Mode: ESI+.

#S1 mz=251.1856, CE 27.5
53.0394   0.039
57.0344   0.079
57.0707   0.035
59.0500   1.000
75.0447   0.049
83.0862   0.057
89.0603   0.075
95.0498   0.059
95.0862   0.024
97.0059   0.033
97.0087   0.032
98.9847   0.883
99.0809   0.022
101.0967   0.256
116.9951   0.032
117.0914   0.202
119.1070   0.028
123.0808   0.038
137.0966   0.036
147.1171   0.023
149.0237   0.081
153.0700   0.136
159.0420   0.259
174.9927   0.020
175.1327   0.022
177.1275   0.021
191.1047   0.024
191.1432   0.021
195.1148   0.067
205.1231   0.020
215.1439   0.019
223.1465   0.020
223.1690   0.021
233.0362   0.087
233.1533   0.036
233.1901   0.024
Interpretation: Ion C12H27O5+, likely [M+H]+ of C12H26O5; structure open. Likely class: Organooxygen compounds. Confidence 0.98. Eluted at 8.0 min.
Chance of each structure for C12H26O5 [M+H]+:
  0.31 Tetrapropylene glycol, CC(O)COC(C)COC(C)COC(C)CO
  0.06 1-[2-[2-(2-hydroxypropoxy)propoxy]propoxy]propan-2-ol, CC(O)COCC(C)OCC(C)OCC(C)O
  0.05 3-[3-[3-(3-hydroxypropoxy)propoxy]propoxy]propan-1-ol, OCCCOCCCOCCCOCCCO
  0.03 CC(O)COC(C)COCC(C)OCC(C)O
  0.55 something else
Annotated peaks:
  117.0914 = C6H13O2+ (loss of C6H14O3)
  101.0967 = C6H13O+ (loss of C6H14O4)
  95.0498 = C6H7O+ (loss of C6H20O4)
  89.0603 = C4H9O2+ (loss of C8H18O3)
  83.0862 = C6H11+ (loss of C6H16O5)
  75.0447 = C3H7O2+ (loss of C9H20O3)
  59.0500 = C3H7O+ (loss of C9H20O4)
  57.0344 = C3H5O+ (loss of C9H22O4)

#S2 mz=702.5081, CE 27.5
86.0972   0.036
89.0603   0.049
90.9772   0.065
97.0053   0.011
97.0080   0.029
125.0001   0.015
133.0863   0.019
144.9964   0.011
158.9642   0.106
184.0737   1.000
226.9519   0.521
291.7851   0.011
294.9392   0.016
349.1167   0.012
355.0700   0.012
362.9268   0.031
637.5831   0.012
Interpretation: Ion C38H73NO8P+, likely [M+H]+ of C38H72NO8P; structure open. Likely class: Glycerophospholipids. Confidence 0.96. Eluted at 7.8 min.
Annotated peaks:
  184.0737 = C5H15NO4P+

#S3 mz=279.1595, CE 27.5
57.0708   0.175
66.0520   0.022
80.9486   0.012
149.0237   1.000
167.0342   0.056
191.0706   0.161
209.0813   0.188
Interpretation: Ion C16H23O4+, likely [M+H]+ of C16H22O4; structure open. Likely class: Benzene and substituted derivatives. Confidence 0.96. Eluted at 8.1 min.
Chance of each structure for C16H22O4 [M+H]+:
  0.06 2-O-pentan-2-yl 1-O-propyl benzene-1,2-dicarboxylate, CCCOC(=O)c1ccccc1C(=O)OC(C)CCC
  0.04 Dibutyl phthalate, CCCCOC(=O)c1ccccc1C(=O)OCCCC
  0.03 Diisobutyl phthalate, CC(C)COC(=O)c1ccccc1C(=O)OCC(C)C
  0.87 something else
Annotated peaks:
  209.0813 = C11H13O4+ (loss of C5H10)
  191.0706 = C11H11O3+ (loss of C5H12O)
  167.0342 = C8H7O4+ (loss of C8H16)
  149.0237 = C8H5O3+ (loss of C8H18O)
  57.0708 = C4H9+

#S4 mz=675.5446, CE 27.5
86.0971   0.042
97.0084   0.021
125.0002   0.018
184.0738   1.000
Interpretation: Ion C37H76N2O6P+, likely [M+H]+ of C37H75N2O6P; structure open. Confidence 0.96. Eluted at 8.4 min.
Annotated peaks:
  184.0738 = C5H15NO4P+
  86.0971 = C5H12N+

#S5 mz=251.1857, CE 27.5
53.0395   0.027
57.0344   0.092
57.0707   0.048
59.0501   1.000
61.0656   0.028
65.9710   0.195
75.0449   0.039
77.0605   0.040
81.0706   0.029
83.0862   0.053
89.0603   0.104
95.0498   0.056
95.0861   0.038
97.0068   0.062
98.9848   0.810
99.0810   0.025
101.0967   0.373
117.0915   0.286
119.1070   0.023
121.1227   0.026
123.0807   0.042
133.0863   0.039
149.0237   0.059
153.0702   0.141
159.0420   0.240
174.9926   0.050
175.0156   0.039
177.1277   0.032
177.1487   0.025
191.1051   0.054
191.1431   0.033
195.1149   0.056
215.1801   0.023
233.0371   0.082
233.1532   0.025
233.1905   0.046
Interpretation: Ion C12H27O5+, likely [M+H]+ of C12H26O5; structure open. Likely class: Organooxygen compounds. Confidence 0.98. Eluted at 7.8 min.
Chance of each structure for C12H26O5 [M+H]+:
  0.31 Tetrapropylene glycol, CC(O)COC(C)COC(C)COC(C)CO
  0.06 1-[2-[2-(2-hydroxypropoxy)propoxy]propoxy]propan-2-ol, CC(O)COCC(C)OCC(C)OCC(C)O
  0.05 3-[3-[3-(3-hydroxypropoxy)propoxy]propoxy]propan-1-ol, OCCCOCCCOCCCOCCCO
  0.03 CC(O)COC(C)COCC(C)OCC(C)O
  0.55 something else
Annotated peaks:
  123.0807 = C8H11O+ (loss of C4H16O4)
  117.0915 = C6H13O2+ (loss of C6H14O3)
  101.0967 = C6H13O+ (loss of C6H14O4)
  95.0498 = C6H7O+ (loss of C6H20O4)
  89.0603 = C4H9O2+ (loss of C8H18O3)
  83.0862 = C6H11+ (loss of C6H16O5)
  59.0501 = C3H7O+ (loss of C9H20O4)
  57.0707 = C4H9+ (loss of C8H18O5)
  57.0344 = C3H5O+ (loss of C9H22O4)

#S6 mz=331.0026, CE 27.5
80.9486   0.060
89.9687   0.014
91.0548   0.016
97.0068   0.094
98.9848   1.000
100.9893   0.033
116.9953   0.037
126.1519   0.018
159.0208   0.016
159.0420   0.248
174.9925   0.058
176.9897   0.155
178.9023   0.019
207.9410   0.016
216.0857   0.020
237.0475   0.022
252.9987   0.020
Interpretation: Unknown. Eluted at 7.9 min.

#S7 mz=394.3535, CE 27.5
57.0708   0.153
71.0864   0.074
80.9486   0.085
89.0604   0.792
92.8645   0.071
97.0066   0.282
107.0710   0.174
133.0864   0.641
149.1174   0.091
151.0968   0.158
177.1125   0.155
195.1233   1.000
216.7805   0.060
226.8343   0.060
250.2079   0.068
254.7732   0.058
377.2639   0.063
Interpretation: Ion C21H48NO5+, likely [M+NH4]+ of C21H44O5; structure open. Likely class: Organooxygen compounds. Confidence 0.95. Eluted at 7.9 min.
Chance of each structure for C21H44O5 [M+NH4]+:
  0.13 2-[2-[2-(2-tridecoxyethoxy)ethoxy]ethoxy]ethanol, CCCCCCCCCCCCCOCCOCCOCCOCCO
  0.06 2-[2-[2-(2-tridecan-7-yloxyethoxy)ethoxy]ethoxy]ethanol, CCCCCCC(CCCCCC)OCCOCCOCCOCCO
  0.04 CCCCCCCCCCCC(C)OCCOCCOCCOCCO (in silico)
  0.77 something else
Annotated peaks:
  195.1233 = C8H19O5+ (loss of C13H29N)
  151.0968 = C6H15O4+
  149.1174 = C7H17O3+
  107.0710 = C4H11O3+
  71.0864 = C5H11+
  57.0708 = C4H9+

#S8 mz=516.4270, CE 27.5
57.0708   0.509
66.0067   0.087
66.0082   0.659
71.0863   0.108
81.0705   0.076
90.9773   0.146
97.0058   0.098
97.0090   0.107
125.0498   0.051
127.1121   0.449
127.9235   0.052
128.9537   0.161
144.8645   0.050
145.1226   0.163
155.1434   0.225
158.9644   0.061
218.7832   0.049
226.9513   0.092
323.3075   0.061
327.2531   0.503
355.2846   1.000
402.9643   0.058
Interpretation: Ion C29H58NO6+, likely [M+NH4]+ of C29H54O6; structure open. Likely class: Glycerolipids. Confidence 0.94. Eluted at 8.3 min.
Annotated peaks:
  355.2846 = C21H39O4+ (loss of C8H19NO2)
  327.2531 = C19H35O4+ (loss of C10H23NO2)
  155.1434 = C10H19O+
  145.1226 = C8H17O2+
  127.1121 = C8H15O+
  81.0705 = C6H9+
  71.0863 = C5H11+
  57.0708 = C4H9+

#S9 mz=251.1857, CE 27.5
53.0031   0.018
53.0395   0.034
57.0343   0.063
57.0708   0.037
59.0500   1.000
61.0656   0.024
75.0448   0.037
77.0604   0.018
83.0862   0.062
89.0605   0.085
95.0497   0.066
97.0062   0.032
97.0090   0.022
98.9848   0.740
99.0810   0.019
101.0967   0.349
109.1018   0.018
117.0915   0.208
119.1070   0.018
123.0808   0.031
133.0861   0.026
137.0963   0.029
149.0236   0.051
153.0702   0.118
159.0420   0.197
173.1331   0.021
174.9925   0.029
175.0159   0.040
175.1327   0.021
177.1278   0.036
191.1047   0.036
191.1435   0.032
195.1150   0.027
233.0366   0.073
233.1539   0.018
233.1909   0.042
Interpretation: Ion C12H27O5+, likely [M+H]+ of C12H26O5; structure open. Likely class: Organooxygen compounds. Confidence 0.98. Eluted at 8.2 min.
Chance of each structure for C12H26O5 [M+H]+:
  0.31 Tetrapropylene glycol, CC(O)COC(C)COC(C)COC(C)CO
  0.06 1-[2-[2-(2-hydroxypropoxy)propoxy]propoxy]propan-2-ol, CC(O)COCC(C)OCC(C)OCC(C)O
  0.05 3-[3-[3-(3-hydroxypropoxy)propoxy]propoxy]propan-1-ol, OCCCOCCCOCCCOCCCO
  0.03 CC(O)COC(C)COCC(C)OCC(C)O
  0.55 something else
Annotated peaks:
  117.0915 = C6H13O2+ (loss of C6H14O3)
  101.0967 = C6H13O+ (loss of C6H14O4)
  95.0497 = C6H7O+ (loss of C6H20O4)
  89.0605 = C4H9O2+ (loss of C8H18O3)
  83.0862 = C6H11+ (loss of C6H16O5)
  59.0500 = C3H7O+ (loss of C9H20O4)
  57.0343 = C3H5O+ (loss of C9H22O4)

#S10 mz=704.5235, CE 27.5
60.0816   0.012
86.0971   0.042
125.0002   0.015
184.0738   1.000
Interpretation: Lipid PC 30:1 (C38H74NO8P, [M+H]+); chains and positions are not fixed. Confidence 0.99. Eluted at 8.4 min.
Annotated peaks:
  184.0738 = C5H15NO4P+
  86.0971 = C5H12N+

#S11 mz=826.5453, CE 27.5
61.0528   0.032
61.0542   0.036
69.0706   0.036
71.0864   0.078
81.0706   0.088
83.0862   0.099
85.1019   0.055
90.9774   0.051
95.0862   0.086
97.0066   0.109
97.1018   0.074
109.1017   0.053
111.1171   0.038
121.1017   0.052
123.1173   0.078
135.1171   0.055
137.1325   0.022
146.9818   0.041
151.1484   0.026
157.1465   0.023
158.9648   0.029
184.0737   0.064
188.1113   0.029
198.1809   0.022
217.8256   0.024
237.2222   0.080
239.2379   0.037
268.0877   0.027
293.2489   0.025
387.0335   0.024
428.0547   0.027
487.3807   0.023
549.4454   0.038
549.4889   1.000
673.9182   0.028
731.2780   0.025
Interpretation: Ion C41H81NO13P+, likely [M+NH4]+ of C41H77O13P; structure open. Likely class: Glycerophospholipids. Confidence 0.96. Eluted at 8.1 min.
Annotated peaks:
  549.4889 = C35H65O4+
  237.2222 = C16H29O+
  184.0737 = C5H15NO4P+
  135.1171 = C10H15+
  123.1173 = C9H15+
  121.1017 = C9H13+
  109.1017 = C8H13+
  97.1018 = C7H13+
  95.0862 = C7H11+
  85.1019 = C6H13+
  83.0862 = C6H11+
  81.0706 = C6H9+
  71.0864 = C5H11+

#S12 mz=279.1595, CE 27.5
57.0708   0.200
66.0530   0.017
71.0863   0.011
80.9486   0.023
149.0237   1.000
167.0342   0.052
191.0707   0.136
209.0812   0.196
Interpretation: Ion C16H23O4+, likely [M+H]+ of C16H22O4; structure open. Likely class: Benzene and substituted derivatives. Confidence 0.96. Eluted at 7.8 min.
Chance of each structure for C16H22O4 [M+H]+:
  0.06 2-O-pentan-2-yl 1-O-propyl benzene-1,2-dicarboxylate, CCCOC(=O)c1ccccc1C(=O)OC(C)CCC
  0.04 Dibutyl phthalate, CCCCOC(=O)c1ccccc1C(=O)OCCCC
  0.03 Diisobutyl phthalate, CC(C)COC(=O)c1ccccc1C(=O)OCC(C)C
  0.87 something else
Annotated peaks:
  209.0812 = C11H13O4+ (loss of C5H10)
  191.0707 = C11H11O3+ (loss of C5H12O)
  167.0342 = C8H7O4+ (loss of C8H16)
  149.0237 = C8H5O3+ (loss of C8H18O)
  57.0708 = C4H9+

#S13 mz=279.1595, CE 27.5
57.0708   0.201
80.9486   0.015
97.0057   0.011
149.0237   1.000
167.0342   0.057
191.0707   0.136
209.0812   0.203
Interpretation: Ion C16H23O4+, likely [M+H]+ of C16H22O4; structure open. Likely class: Benzene and substituted derivatives. Confidence 0.96. Eluted at 8.3 min.
Chance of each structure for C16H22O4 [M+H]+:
  0.06 2-O-pentan-2-yl 1-O-propyl benzene-1,2-dicarboxylate, CCCOC(=O)c1ccccc1C(=O)OC(C)CCC
  0.04 Dibutyl phthalate, CCCCOC(=O)c1ccccc1C(=O)OCCCC
  0.03 Diisobutyl phthalate, CC(C)COC(=O)c1ccccc1C(=O)OCC(C)C
  0.87 something else
Annotated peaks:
  209.0812 = C11H13O4+ (loss of C5H10)
  191.0707 = C11H11O3+ (loss of C5H12O)
  167.0342 = C8H7O4+ (loss of C8H16)
  149.0237 = C8H5O3+ (loss of C8H18O)
  57.0708 = C4H9+

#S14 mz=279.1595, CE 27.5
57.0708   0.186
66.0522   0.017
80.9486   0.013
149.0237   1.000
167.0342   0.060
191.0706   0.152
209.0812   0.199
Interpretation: Ion C16H23O4+, likely [M+H]+ of C16H22O4; structure open. Likely class: Benzene and substituted derivatives. Confidence 0.96. Eluted at 8.0 min.
Chance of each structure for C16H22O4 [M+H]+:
  0.06 2-O-pentan-2-yl 1-O-propyl benzene-1,2-dicarboxylate, CCCOC(=O)c1ccccc1C(=O)OC(C)CCC
  0.04 Dibutyl phthalate, CCCCOC(=O)c1ccccc1C(=O)OCCCC
  0.03 Diisobutyl phthalate, CC(C)COC(=O)c1ccccc1C(=O)OCC(C)C
  0.87 something else
Annotated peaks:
  209.0812 = C11H13O4+ (loss of C5H10)
  191.0706 = C11H11O3+ (loss of C5H12O)
  167.0342 = C8H7O4+ (loss of C8H16)
  149.0237 = C8H5O3+ (loss of C8H18O)
  57.0708 = C4H9+

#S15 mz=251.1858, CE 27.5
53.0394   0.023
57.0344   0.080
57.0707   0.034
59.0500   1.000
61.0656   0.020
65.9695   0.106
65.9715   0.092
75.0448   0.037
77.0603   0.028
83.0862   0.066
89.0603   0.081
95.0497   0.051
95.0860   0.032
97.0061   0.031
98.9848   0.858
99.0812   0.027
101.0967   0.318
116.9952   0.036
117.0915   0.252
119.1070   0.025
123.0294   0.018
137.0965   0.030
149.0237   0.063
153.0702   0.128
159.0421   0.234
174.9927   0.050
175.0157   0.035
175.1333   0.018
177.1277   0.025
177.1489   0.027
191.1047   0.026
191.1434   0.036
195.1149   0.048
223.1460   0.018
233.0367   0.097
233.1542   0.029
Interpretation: Ion C12H27O5+, likely [M+H]+ of C12H26O5; structure open. Likely class: Organooxygen compounds. Confidence 0.98. Eluted at 8.3 min.
Chance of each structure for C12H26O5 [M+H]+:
  0.31 Tetrapropylene glycol, CC(O)COC(C)COC(C)COC(C)CO
  0.06 1-[2-[2-(2-hydroxypropoxy)propoxy]propoxy]propan-2-ol, CC(O)COCC(C)OCC(C)OCC(C)O
  0.05 3-[3-[3-(3-hydroxypropoxy)propoxy]propoxy]propan-1-ol, OCCCOCCCOCCCOCCCO
  0.03 CC(O)COC(C)COCC(C)OCC(C)O
  0.55 something else
Annotated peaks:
  117.0915 = C6H13O2+ (loss of C6H14O3)
  101.0967 = C6H13O+ (loss of C6H14O4)
  95.0497 = C6H7O+ (loss of C6H20O4)
  89.0603 = C4H9O2+ (loss of C8H18O3)
  83.0862 = C6H11+ (loss of C6H16O5)
  59.0500 = C3H7O+ (loss of C9H20O4)
  57.0344 = C3H5O+ (loss of C9H22O4)

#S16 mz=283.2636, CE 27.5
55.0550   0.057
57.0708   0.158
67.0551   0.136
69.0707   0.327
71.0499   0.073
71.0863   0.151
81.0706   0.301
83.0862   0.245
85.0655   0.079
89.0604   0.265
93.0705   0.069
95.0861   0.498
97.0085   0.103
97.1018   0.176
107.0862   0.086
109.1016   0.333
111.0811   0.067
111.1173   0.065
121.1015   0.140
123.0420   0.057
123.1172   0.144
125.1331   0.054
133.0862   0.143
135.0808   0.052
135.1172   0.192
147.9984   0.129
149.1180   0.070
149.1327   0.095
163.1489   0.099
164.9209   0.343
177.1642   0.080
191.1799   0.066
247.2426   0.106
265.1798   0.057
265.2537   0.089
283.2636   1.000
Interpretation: Ion C18H35O2+, likely [M+H]+ of C18H34O2; structure open. Confidence 0.91. Eluted at 7.9 min.
Annotated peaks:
  283.2636 = C18H35O2+ (precursor)
  265.2537 = C18H33O+ (loss of H2O)
  247.2426 = C18H31+ (loss of 2 H2O)
  149.1327 = C11H17+ (loss of C7H18O2)
  135.1172 = C10H15+ (loss of C8H20O2)
  125.1331 = C9H17+ (loss of C9H18O2)
  123.1172 = C9H15+ (loss of C9H20O2)
  121.1015 = C9H13+ (loss of C9H22O2)
  111.1173 = C8H15+ (loss of C10H20O2)
  111.0811 = C7H11O+ (loss of C11H24O)
  109.1016 = C8H13+ (loss of C10H22O2)
  107.0862 = C8H11+ (loss of C10H24O2)
  97.1018 = C7H13+ (loss of C11H22O2)
  95.0861 = C7H11+ (loss of C11H24O2)
  93.0705 = C7H9+ (loss of C11H26O2)
  85.0655 = C5H9O+ (loss of C13H26O)
  83.0862 = C6H11+
  81.0706 = C6H9+
  71.0863 = C5H11+
  71.0499 = C4H7O+
  69.0707 = C5H9+
  67.0551 = C5H7+
  57.0708 = C4H9+
  55.0550 = C4H7+

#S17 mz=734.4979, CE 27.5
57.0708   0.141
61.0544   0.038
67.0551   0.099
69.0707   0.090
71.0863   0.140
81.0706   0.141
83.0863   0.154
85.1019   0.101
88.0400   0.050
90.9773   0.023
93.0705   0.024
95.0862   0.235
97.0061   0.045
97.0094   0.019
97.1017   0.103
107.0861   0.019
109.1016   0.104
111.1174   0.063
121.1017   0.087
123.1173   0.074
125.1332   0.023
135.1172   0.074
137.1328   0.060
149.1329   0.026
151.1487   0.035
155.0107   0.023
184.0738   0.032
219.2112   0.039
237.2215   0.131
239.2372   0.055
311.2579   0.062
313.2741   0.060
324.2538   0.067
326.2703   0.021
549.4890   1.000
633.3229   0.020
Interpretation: PS 32:1, C38H72NO10P, [M+H]+; phosphatidylserine by its class-specific fragments. Eluted at 8.2 min.
Annotated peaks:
  549.4890 = C35H65O4+ (loss of C3H8NO6P)
  324.2538 = C19H34NO3+
  313.2741 = C19H37O3+
  239.2372 = C16H31O+
  237.2215 = C16H29O+
  137.1328 = C10H17+
  135.1172 = C10H15+
  123.1173 = C9H15+
  121.1017 = C9H13+
  111.1174 = C8H15+
  109.1016 = C8H13+
  97.1017 = C7H13+
  97.0061 = CH6O3P+
  95.0862 = C7H11+
  88.0400 = C3H6NO2+
  85.1019 = C6H13+
  83.0863 = C6H11+
  81.0706 = C6H9+
  71.0863 = C5H11+
  69.0707 = C5H9+
  67.0551 = C5H7+
  57.0708 = C4H9+

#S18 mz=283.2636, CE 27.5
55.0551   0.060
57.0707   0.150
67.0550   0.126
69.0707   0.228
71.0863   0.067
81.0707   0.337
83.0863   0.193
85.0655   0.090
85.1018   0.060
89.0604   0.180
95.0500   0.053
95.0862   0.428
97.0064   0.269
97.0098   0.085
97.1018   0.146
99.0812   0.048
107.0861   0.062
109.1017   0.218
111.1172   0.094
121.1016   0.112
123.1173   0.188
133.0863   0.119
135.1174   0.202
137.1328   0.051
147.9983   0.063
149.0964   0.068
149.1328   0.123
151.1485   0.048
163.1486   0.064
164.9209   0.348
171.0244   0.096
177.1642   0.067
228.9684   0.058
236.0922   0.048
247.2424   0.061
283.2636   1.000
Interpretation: Ion C18H35O2+, likely [M+H]+ of C18H34O2; structure open. Confidence 0.91. Eluted at 8.3 min.
Annotated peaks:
  283.2636 = C18H35O2+ (precursor)
  247.2424 = C18H31+ (loss of 2 H2O)
  151.1485 = C11H19+ (loss of C7H16O2)
  149.1328 = C11H17+ (loss of C7H18O2)
  137.1328 = C10H17+ (loss of C8H18O2)
  135.1174 = C10H15+ (loss of C8H20O2)
  123.1173 = C9H15+ (loss of C9H20O2)
  121.1016 = C9H13+ (loss of C9H22O2)
  111.1172 = C8H15+ (loss of C10H20O2)
  109.1017 = C8H13+ (loss of C10H22O2)
  107.0861 = C8H11+ (loss of C10H24O2)
  99.0812 = C6H11O+ (loss of C12H24O)
  97.1018 = C7H13+ (loss of C11H22O2)
  95.0862 = C7H11+ (loss of C11H24O2)
  95.0500 = C6H7O+ (loss of C12H28O)
  85.1018 = C6H13+ (loss of C12H22O2)
  85.0655 = C5H9O+ (loss of C13H26O)
  83.0863 = C6H11+
  81.0707 = C6H9+
  71.0863 = C5H11+
  69.0707 = C5H9+
  67.0550 = C5H7+
  57.0707 = C4H9+
  55.0551 = C4H7+

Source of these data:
Sample origin: Homo sapiens
MS platform: Thermo Q Exactive Orbitrap
Sample: extract: ACN phase; treatment: adipogenic differentiation cocktail; material: Adipocyte spheroids; time: day 19; method: ACN phase; reversed phase C18; positive mode; strain: TERT-hWA
Project: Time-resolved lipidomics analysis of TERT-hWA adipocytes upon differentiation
